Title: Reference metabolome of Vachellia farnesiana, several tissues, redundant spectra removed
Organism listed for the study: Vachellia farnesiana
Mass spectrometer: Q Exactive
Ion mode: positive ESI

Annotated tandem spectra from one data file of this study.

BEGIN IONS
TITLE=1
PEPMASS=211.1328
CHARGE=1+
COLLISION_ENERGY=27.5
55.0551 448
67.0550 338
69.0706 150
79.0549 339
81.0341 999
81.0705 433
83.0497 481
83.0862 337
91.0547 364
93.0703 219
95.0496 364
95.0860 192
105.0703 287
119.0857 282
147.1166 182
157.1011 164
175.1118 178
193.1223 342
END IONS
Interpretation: The ion is C12H19O3+. Confidence 1.00.
Ranked candidates for C12H18O3 [M+H]+: 2-furan-octanoic acid, O=C(O)CCCCCCCc1ccco1 47%; something else 53%
Assigned peaks: m/z 193.1223 C12H17O2+; m/z 175.1118 C12H15O+; m/z 157.1011 C12H13+; m/z 147.1166 C11H15+; m/z 119.0857 C9H11+; m/z 105.0703 C8H9+; m/z 95.0860 C7H11+; m/z 95.0496 C6H7O+; m/z 93.0703 C7H9+; m/z 91.0547 C7H7+; m/z 83.0862 C6H11+; m/z 83.0497 C5H7O+; m/z 81.0705 C6H9+; m/z 81.0341 C5H5O+; m/z 79.0549 C6H7+; m/z 69.0706 C5H9+; m/z 67.0550 C5H7+; m/z 55.0551 C4H7+

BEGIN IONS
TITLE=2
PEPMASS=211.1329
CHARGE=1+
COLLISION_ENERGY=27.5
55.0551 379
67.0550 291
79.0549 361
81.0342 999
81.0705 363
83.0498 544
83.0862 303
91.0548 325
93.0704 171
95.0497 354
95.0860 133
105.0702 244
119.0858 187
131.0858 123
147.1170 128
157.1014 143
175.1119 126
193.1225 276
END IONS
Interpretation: The ion is C12H19O3+. Confidence 1.00.
Ranked candidates for C12H18O3 [M+H]+: 2-furan-octanoic acid, O=C(O)CCCCCCCc1ccco1 47%; something else 53%
Assigned peaks: m/z 193.1225 C12H17O2+; m/z 175.1119 C12H15O+; m/z 157.1014 C12H13+; m/z 147.1170 C11H15+; m/z 131.0858 C10H11+; m/z 119.0858 C9H11+; m/z 105.0702 C8H9+; m/z 95.0860 C7H11+; m/z 95.0497 C6H7O+; m/z 93.0704 C7H9+; m/z 91.0548 C7H7+; m/z 83.0862 C6H11+; m/z 83.0498 C5H7O+; m/z 81.0705 C6H9+; m/z 81.0342 C5H5O+; m/z 79.0549 C6H7+; m/z 67.0550 C5H7+; m/z 55.0551 C4H7+

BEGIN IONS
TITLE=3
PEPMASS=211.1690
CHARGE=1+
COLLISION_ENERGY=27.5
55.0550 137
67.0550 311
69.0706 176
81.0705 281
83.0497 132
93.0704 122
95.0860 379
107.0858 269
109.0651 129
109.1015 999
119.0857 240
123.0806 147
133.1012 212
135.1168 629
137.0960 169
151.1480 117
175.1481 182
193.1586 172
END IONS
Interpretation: The ion is C13H23O2+. Confidence 1.00.
Assigned peaks: m/z 193.1586 C13H21O+; m/z 175.1481 C13H19+; m/z 151.1480 C11H19+; m/z 137.0960 C9H13O+; m/z 135.1168 C10H15+; m/z 133.1012 C10H13+; m/z 123.0806 C8H11O+; m/z 109.1015 C8H13+; m/z 109.0651 C7H9O+; m/z 107.0858 C8H11+; m/z 95.0860 C7H11+; m/z 93.0704 C7H9+; m/z 83.0497 C5H7O+; m/z 81.0705 C6H9+; m/z 69.0706 C5H9+; m/z 67.0550 C5H7+; m/z 55.0550 C4H7+

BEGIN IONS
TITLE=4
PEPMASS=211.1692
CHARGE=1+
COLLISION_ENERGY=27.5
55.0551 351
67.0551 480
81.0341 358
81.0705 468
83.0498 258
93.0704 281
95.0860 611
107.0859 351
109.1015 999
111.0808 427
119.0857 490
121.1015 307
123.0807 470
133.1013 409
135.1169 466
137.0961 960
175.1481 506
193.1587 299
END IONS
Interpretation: The ion is C13H23O2+. Confidence 1.00.
Assigned peaks: m/z 193.1587 C13H21O+; m/z 175.1481 C13H19+; m/z 137.0961 C9H13O+; m/z 135.1169 C10H15+; m/z 133.1013 C10H13+; m/z 123.0807 C8H11O+; m/z 121.1015 C9H13+; m/z 111.0808 C7H11O+; m/z 109.1015 C8H13+; m/z 107.0859 C8H11+; m/z 95.0860 C7H11+; m/z 93.0704 C7H9+; m/z 83.0498 C5H7O+; m/z 81.0705 C6H9+; m/z 81.0341 C5H5O+; m/z 67.0551 C5H7+; m/z 55.0551 C4H7+

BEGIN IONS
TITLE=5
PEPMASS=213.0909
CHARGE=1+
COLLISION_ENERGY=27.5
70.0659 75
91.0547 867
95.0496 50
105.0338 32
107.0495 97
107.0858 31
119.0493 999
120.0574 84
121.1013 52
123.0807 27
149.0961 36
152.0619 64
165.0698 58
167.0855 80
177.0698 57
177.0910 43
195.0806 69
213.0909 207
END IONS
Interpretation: The ion is C14H13O2+. Confidence 1.00.
Assigned peaks: m/z 213.0909 C14H13O2+ precursor; m/z 195.0806 C14H11O+; m/z 177.0698 C14H9+; m/z 167.0855 C13H11+; m/z 165.0698 C13H9+; m/z 119.0493 C8H7O+; m/z 107.0495 C7H7O+; m/z 95.0496 C6H7O+; m/z 91.0547 C7H7+

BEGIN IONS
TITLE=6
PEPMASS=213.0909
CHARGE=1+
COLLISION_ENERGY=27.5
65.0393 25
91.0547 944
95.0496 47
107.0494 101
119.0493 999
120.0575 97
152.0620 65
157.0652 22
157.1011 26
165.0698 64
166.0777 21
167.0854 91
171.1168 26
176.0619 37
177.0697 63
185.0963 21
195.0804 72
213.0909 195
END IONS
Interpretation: The ion is C14H13O2+. Confidence 1.00.
Assigned peaks: m/z 213.0909 C14H13O2+ precursor; m/z 195.0804 C14H11O+; m/z 177.0697 C14H9+; m/z 167.0854 C13H11+; m/z 165.0698 C13H9+; m/z 119.0493 C8H7O+; m/z 107.0494 C7H7O+; m/z 95.0496 C6H7O+; m/z 91.0547 C7H7+

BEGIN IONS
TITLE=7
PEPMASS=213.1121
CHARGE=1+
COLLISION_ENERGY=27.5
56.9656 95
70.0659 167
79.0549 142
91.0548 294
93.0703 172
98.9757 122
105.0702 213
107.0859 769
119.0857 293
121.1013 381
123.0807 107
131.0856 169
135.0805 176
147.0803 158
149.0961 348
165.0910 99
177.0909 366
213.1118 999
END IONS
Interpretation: Best formula C11H16O4 as [M+H]+; not identified further.
Assigned peaks: m/z 213.1118 C11H17O4+ precursor; m/z 177.0909 C11H13O2+; m/z 165.0910 C10H13O2+; m/z 149.0961 C10H13O+; m/z 147.0803 C10H11O+; m/z 135.0805 C9H11O+; m/z 131.0856 C10H11+; m/z 123.0807 C8H11O+; m/z 121.1013 C9H13+; m/z 119.0857 C9H11+; m/z 107.0859 C8H11+; m/z 105.0702 C8H9+; m/z 93.0703 C7H9+; m/z 91.0548 C7H7+; m/z 79.0549 C6H7+

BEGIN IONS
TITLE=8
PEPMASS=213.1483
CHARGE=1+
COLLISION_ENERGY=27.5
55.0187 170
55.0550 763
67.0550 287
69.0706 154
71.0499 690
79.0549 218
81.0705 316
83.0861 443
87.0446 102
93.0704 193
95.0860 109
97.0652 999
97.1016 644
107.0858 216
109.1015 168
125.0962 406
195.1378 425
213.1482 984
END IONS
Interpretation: The ion is C12H21O3+. Confidence 1.00.
Assigned peaks: m/z 213.1482 C12H21O3+ precursor; m/z 195.1378 C12H19O2+; m/z 125.0962 C8H13O+; m/z 109.1015 C8H13+; m/z 107.0858 C8H11+; m/z 97.1016 C7H13+; m/z 97.0652 C6H9O+; m/z 95.0860 C7H11+; m/z 93.0704 C7H9+; m/z 87.0446 C4H7O2+; m/z 83.0861 C6H11+; m/z 81.0705 C6H9+; m/z 79.0549 C6H7+; m/z 71.0499 C4H7O+; m/z 69.0706 C5H9+; m/z 67.0550 C5H7+; m/z 55.0550 C4H7+; m/z 55.0187 C3H3O+

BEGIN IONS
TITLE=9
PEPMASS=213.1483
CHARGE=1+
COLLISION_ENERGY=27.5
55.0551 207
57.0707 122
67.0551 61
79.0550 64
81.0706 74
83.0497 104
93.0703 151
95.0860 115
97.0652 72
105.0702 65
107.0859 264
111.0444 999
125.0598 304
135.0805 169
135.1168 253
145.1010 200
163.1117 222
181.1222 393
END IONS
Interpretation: The ion is C12H21O3+. Confidence 1.00.
Assigned peaks: m/z 181.1222 C11H17O2+; m/z 163.1117 C11H15O+; m/z 145.1010 C11H13+; m/z 135.1168 C10H15+; m/z 135.0805 C9H11O+; m/z 125.0598 C7H9O2+; m/z 111.0444 C6H7O2+; m/z 107.0859 C8H11+; m/z 105.0702 C8H9+; m/z 97.0652 C6H9O+; m/z 95.0860 C7H11+; m/z 93.0703 C7H9+; m/z 83.0497 C5H7O+; m/z 81.0706 C6H9+; m/z 79.0550 C6H7+; m/z 67.0551 C5H7+; m/z 57.0707 C4H9+; m/z 55.0551 C4H7+

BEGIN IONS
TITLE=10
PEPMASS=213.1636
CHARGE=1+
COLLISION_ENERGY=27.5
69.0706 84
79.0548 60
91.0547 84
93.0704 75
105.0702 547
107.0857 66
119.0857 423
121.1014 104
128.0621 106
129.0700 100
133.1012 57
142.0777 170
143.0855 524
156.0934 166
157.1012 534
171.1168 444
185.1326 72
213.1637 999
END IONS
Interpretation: The ion is C16H21+. Confidence 1.00.
Assigned peaks: m/z 213.1637 C16H21+ precursor; m/z 185.1326 C14H17+; m/z 171.1168 C13H15+; m/z 157.1012 C12H13+; m/z 156.0934 C12H12+•; m/z 143.0855 C11H11+; m/z 142.0777 C11H10+•; m/z 133.1012 C10H13+; m/z 129.0700 C10H9+; m/z 128.0621 C10H8+•; m/z 121.1014 C9H13+; m/z 119.0857 C9H11+; m/z 107.0857 C8H11+; m/z 105.0702 C8H9+; m/z 93.0704 C7H9+; m/z 91.0547 C7H7+; m/z 79.0548 C6H7+; m/z 69.0706 C5H9+

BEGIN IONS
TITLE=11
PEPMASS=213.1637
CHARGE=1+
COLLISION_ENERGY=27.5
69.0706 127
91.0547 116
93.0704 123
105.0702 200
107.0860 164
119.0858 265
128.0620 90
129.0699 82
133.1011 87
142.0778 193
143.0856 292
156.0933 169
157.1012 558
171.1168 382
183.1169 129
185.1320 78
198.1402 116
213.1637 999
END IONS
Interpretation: The ion is C16H21+. Confidence 1.00.
Assigned peaks: m/z 213.1637 C16H21+ precursor; m/z 198.1402 C15H18+•; m/z 185.1320 C14H17+; m/z 183.1169 C14H15+; m/z 171.1168 C13H15+; m/z 157.1012 C12H13+; m/z 156.0933 C12H12+•; m/z 143.0856 C11H11+; m/z 142.0778 C11H10+•; m/z 133.1011 C10H13+; m/z 129.0699 C10H9+; m/z 128.0620 C10H8+•; m/z 119.0858 C9H11+; m/z 107.0860 C8H11+; m/z 105.0702 C8H9+; m/z 93.0704 C7H9+; m/z 91.0547 C7H7+; m/z 69.0706 C5H9+

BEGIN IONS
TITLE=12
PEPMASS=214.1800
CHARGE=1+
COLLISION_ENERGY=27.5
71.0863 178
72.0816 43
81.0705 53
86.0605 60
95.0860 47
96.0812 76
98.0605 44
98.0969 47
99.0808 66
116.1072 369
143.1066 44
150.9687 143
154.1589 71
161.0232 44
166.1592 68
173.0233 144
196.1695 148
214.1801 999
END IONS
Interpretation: The ion is C12H24NO2+. Confidence 0.98.
Assigned peaks: m/z 214.1801 C12H24NO2+ precursor; m/z 196.1695 C12H22NO+; m/z 166.1592 C11H20N+; m/z 154.1589 C10H20N+; m/z 143.1066 C8H15O2+; m/z 116.1072 C6H14NO+; m/z 99.0808 C6H11O+; m/z 98.0969 C6H12N+; m/z 98.0605 C5H8NO+; m/z 96.0812 C6H10N+; m/z 95.0860 C7H11+; m/z 86.0605 C4H8NO+; m/z 81.0705 C6H9+; m/z 72.0816 C4H10N+; m/z 71.0863 C5H11+
